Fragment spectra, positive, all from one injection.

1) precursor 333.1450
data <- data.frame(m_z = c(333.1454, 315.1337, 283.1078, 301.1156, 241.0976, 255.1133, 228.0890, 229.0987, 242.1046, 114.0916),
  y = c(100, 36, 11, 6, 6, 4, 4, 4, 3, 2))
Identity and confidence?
C17H21N2O5+; most likely C17H20N2O5 as [M+H]+. No structure assigned. (p = 0.87). Retention time: 171 s.
Peak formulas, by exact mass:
  114.0916 C6H12NO+
  228.0890 C13H12N2O2+•
  241.0976 C14H13N2O2+ loss of C3H8O3
  255.1133 C15H15N2O2+ loss of C2H6O3
  283.1078 C16H15N2O3+ loss of CH6O2
  315.1337 C17H19N2O4+ loss of H2O
  333.1454 precursor

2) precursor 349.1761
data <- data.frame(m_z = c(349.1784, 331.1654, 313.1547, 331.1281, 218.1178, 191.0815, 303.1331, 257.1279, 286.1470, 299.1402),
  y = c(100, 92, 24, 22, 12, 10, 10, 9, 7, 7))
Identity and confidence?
Unassigned. Retention time: 173 s.

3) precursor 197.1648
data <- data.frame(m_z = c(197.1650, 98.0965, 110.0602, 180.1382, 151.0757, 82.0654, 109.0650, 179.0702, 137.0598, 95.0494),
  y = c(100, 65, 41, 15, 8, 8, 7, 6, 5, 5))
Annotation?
Composition C11H21N2O+; not identified further. (p = 0.99). Retention time: 179 s.
Peak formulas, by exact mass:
  82.0654 C5H8N+ loss of C6H13NO
  95.0494 C6H7O+ loss of C5H14N2
  98.0965 C6H12N+ loss of C5H9NO
  109.0650 C7H9O+ loss of C4H12N2
  110.0602 C6H8NO+ loss of C5H13N
  180.1382 C11H18NO+ loss of NH3
  197.1650 precursor

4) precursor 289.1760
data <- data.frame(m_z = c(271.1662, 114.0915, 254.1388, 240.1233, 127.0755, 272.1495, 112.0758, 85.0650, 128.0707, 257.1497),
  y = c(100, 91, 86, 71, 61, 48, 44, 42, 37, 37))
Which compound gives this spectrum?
Composition C13H25N2O5+; not identified further. (p = 0.98). Retention time: 177 s.
Peak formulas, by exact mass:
  85.0650 C5H9O+
  112.0758 C6H10NO+ loss of C7H15NO4
  114.0915 C6H12NO+ loss of C7H13NO4
  127.0755 C7H11O2+ loss of C6H14N2O3
  128.0707 C6H10NO2+ loss of C7H15NO3
  240.1233 C12H18NO4+ loss of CH7NO
  254.1388 C13H20NO4+ loss of H2O + NH3
  257.1497 C12H21N2O4+ loss of CH4O
  271.1662 C13H23N2O4+ loss of H2O
  272.1495 C13H22NO5+ loss of NH3

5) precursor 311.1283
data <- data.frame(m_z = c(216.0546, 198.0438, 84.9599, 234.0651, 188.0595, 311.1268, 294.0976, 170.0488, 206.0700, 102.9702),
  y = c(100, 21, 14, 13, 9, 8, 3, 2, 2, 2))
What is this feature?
Unknown. Retention time: 165 s.

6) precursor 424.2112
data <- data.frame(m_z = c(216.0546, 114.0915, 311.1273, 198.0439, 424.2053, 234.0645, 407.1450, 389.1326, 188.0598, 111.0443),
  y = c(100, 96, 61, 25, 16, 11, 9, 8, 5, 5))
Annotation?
Unassigned. Retention time: 166 s.

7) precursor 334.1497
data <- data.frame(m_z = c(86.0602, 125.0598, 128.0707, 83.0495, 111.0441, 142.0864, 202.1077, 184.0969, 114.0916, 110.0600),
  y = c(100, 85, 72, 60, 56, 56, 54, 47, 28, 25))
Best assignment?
Composition C14H24NO8+; not identified further. (p = 0.91). Retention time: 170 s.
Peak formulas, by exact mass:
  83.0495 C5H7O+
  111.0441 C6H7O2+
  125.0598 C7H9O2+
  184.0969 C9H14NO3+ loss of C5H10O5
  202.1077 C9H16NO4+ loss of C5H8O4

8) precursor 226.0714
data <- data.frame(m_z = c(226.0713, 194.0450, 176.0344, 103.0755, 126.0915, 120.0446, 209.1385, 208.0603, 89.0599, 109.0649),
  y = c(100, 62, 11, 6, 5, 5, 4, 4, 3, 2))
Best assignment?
C10H12NO5+; most likely C10H11NO5 as [M+H]+. No structure assigned. (p = 0.97). Retention time: 182 s.
Peak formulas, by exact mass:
  89.0599 C4H9O2+ loss of C6H3NO3
  120.0446 C7H6NO+ loss of C3H6O4
  126.0915 C7H12NO+ loss of C3O4
  176.0344 C9H6NO3+ loss of CH6O2
  194.0450 C9H8NO4+ loss of CH4O
  208.0603 C10H10NO4+ loss of H2O
  226.0713 precursor

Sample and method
Source given for the study: environmental samples
Instrument: Q Exactive
Study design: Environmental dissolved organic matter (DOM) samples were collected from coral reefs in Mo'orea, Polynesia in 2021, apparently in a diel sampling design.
Material: reef water dissolved organic matter
Setting: coral reef
Dataset: Moorea2021 Diel PearlJam Recharge
